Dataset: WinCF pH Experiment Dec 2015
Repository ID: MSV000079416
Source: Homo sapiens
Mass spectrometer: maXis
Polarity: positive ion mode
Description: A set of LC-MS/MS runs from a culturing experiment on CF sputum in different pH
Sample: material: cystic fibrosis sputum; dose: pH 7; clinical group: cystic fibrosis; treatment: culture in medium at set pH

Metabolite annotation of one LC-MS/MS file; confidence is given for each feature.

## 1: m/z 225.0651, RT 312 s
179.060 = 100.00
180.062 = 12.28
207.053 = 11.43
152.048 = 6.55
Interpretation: Level 2: phenazine-1-carboxylic acid | C13H8N2O2 | [M+H]+ | O=C(O)c1cccc2nc3ccccc3nc12 Regioisomers cannot be ruled out by MS2.
Assigned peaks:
- 207.053 C13H7N2O+ loss of H2O
- 179.060 C12H7N2+ loss of CH2O2
- 152.048 C11H6N+ loss of C2H3NO2

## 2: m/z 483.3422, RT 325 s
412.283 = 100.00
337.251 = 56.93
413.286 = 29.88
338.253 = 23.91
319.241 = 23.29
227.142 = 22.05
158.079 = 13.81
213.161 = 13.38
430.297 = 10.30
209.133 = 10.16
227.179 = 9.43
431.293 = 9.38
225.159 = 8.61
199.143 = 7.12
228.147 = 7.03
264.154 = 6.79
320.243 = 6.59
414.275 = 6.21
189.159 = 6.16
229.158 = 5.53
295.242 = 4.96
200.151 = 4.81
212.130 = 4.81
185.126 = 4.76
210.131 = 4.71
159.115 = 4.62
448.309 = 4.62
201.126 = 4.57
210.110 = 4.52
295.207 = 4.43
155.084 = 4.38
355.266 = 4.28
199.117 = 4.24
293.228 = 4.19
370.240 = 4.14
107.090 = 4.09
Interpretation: Level 3: C26H43NO6 | [M+NH4]+ | glycocholic acid or isomer | CC(CCC(=O)NCC(=O)O)C1CCC2C3C(O)CC4CC(O)CCC4(C)C3CC(O)C12C.
Assigned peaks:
- 412.283 C26H38NO3+ loss of H9NO3
- 337.251 C24H33O+
- 319.241 C24H31+
- 229.158 C16H21O+
- 227.179 C17H23+
- 227.142 C16H19O+
- 225.159 C12H21N2O2+
- 209.133 C16H17+
- 199.143 C10H19N2O2+
- 185.126 C9H17N2O2+

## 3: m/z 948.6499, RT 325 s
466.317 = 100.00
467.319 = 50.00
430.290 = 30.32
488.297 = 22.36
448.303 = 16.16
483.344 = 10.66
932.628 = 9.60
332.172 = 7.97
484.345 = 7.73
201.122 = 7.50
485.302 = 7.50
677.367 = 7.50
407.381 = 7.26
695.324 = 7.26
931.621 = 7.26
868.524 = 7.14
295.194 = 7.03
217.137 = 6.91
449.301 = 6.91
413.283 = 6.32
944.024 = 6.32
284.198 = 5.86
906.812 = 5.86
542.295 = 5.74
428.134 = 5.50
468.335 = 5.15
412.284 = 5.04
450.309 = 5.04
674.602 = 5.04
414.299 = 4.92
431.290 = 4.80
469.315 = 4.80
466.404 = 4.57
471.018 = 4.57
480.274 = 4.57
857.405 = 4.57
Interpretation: Ion formula C52H90N3O12+; adduct and structure open. This ion alone may not settle the call.
Assigned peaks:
- 931.621 C52H87N2O12+ loss of NH3
- 542.295 C27H44NO10+
- 484.345 C23H50NO9+
- 480.274 C29H38NO5+
- 469.315 C26H45O7+
- 468.335 C32H42N3+
- 466.404 C32H52NO+
- 430.290 C21H40N3O6+
- 428.134 C22H22NO8+
- 414.299 C26H40NO3+
- 412.284 C26H38NO3+
- 284.198 C19H26NO+
- 201.122 C9H17N2O3+

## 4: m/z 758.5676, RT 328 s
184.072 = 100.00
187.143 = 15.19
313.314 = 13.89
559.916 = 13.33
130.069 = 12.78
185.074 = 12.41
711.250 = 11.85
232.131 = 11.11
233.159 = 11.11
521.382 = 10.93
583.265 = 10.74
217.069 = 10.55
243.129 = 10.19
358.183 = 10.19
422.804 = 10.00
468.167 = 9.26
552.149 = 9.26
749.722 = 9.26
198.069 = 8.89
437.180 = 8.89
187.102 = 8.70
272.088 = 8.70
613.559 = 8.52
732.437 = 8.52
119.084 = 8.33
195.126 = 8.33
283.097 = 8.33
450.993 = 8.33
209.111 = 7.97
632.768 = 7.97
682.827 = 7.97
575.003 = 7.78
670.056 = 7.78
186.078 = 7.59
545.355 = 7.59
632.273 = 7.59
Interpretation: Fragments are those of a phosphatidylcholine. Mass fits PC 34:2, C42H80NO8P, as [M+H]+. Only the total of carbons and double bonds is known.
Assigned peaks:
- 545.355 C29H54O7P+
- 283.097 C17H15O4+
- 272.088 C8H19NO7P+
- 232.131 C14H18NO2+
- 184.072 C5H15NO4P+
- 119.084 C9H11+

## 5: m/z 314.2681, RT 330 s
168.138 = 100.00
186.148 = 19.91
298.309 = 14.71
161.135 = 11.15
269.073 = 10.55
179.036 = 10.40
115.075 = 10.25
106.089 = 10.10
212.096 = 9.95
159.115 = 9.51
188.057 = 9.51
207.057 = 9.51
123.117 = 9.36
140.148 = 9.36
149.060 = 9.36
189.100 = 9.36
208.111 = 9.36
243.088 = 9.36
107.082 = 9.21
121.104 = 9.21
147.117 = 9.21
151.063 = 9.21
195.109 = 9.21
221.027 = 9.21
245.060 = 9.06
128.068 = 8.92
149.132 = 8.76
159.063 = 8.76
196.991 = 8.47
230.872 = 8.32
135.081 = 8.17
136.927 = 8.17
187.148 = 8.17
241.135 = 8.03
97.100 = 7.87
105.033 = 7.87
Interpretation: Ion formula C18H36NO3+; adduct and structure open.
Assigned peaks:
- 186.148 C10H20NO2+
- 168.138 C10H18NO+
- 159.115 C12H15+
- 149.132 C11H17+
- 147.117 C11H15+
- 123.117 C9H15+
- 115.075 C6H11O2+
- 105.033 C7H5O+
- 97.100 C7H13+
